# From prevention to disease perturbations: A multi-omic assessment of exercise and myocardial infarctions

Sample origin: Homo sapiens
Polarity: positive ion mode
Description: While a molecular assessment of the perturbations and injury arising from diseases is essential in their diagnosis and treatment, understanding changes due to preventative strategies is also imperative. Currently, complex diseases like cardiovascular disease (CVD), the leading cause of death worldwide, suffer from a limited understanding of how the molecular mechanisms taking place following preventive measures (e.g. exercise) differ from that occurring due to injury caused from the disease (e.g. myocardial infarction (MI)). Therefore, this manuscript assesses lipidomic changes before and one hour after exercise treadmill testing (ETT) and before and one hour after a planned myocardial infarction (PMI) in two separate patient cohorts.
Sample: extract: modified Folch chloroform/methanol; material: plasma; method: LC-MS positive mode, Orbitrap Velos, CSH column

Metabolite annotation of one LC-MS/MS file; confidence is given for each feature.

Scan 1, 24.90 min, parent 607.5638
95.0852 (26, C7H11+), 97.1008 (13, C7H13+), 109.1010 (19, C8H13+), 111.1166 (9, C8H15+), 123.1167 (12, C9H15+), 125.1323 (2, C9H17+), 137.1324 (7, C10H17+), 151.1480 (2, C11H19+), 165.1638 (1, C12H21+), 249.2577 (4, C18H33+), 267.2680 (14, C18H35O+), 495.2650 (6), 551.3275 (1), 607.5648 (100, precursor)
What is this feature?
The ion is C39H75O4+. Confidence 1.00.

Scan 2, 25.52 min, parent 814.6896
93.0695 (14, C7H9+), 95.0851 (38, C7H11+), 107.0853 (12, C8H11+), 109.1009 (29, C8H13+), 121.1009 (24, C9H13+), 123.1167 (14, C9H15+), 135.1167 (16, C10H15+), 149.1322 (12, C11H17+), 183.1741 (19, C12H23O+), 261.2210 (24, C18H29O+), 263.2367 (17, C18H31O+), 517.4243 (95, C33H57O4+), 519.4397 (100, C33H59O4+), 597.4865 (71, C39H65O4+)
Identity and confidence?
triacylglycerol; TG 48:5; C51H88O6; [M+NH4]+. Sum composition; the individual chains are not resolved.

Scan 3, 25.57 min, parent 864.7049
91.0539 (45, C7H7+), 93.0695 (50, C7H9+), 95.0852 (94, C7H11+), 105.0696 (35, C8H9+), 107.0853 (39, C8H11+), 109.1010 (74, C8H13+), 119.0854 (42, C9H11+), 121.1010 (60, C9H13+), 131.0853 (42, C10H11+), 133.1011 (46, C10H13+), 135.1168 (38, C10H15+), 519.4402 (100, C33H59O4+), 520.4431 (88), 864.6942 (52)
Identity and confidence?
Lipid: TG 52:8 (C55H90O6, [M+NH4]+). Only the total of carbons and double bonds is known.

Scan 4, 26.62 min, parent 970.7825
91.0539 (100, C7H7+), 93.0695 (60, C7H9+), 95.0852 (83, C7H11+), 105.0697 (73, C8H9+), 117.0697 (65, C9H9+), 119.0854 (88, C9H11+), 121.1010 (66, C9H13+), 131.0855 (91, C10H11+), 133.1011 (79, C10H13+), 145.1011 (59, C11H13+), 203.1794 (67, C15H23+), 339.2890 (95, C21H39O3+), 625.5184 (96, C41H69O4+), 649.5190 (65, C43H69O4+)
Best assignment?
Level 3: TG 60:11 | C63H100O6 | [M+NH4]+. Sum composition; the individual chains are not resolved.

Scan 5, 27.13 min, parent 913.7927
564.6033 (17), 565.6752 (15), 589.6354 (12), 590.5850 (23, C39H76NO2+), 591.6340 (32), 592.6158 (9), 602.6092 (12), 603.6299 (10), 612.5452 (9), 627.6383 (10, C39H83N2O3+), 652.8328 (10), 895.7594 (100, C57H101NO6+•), 896.8368 (49), 913.7859 (47, precursor)
Annotation?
The ion is C57H105N2O6+. This ion alone may not settle the call. Confidence 0.91.
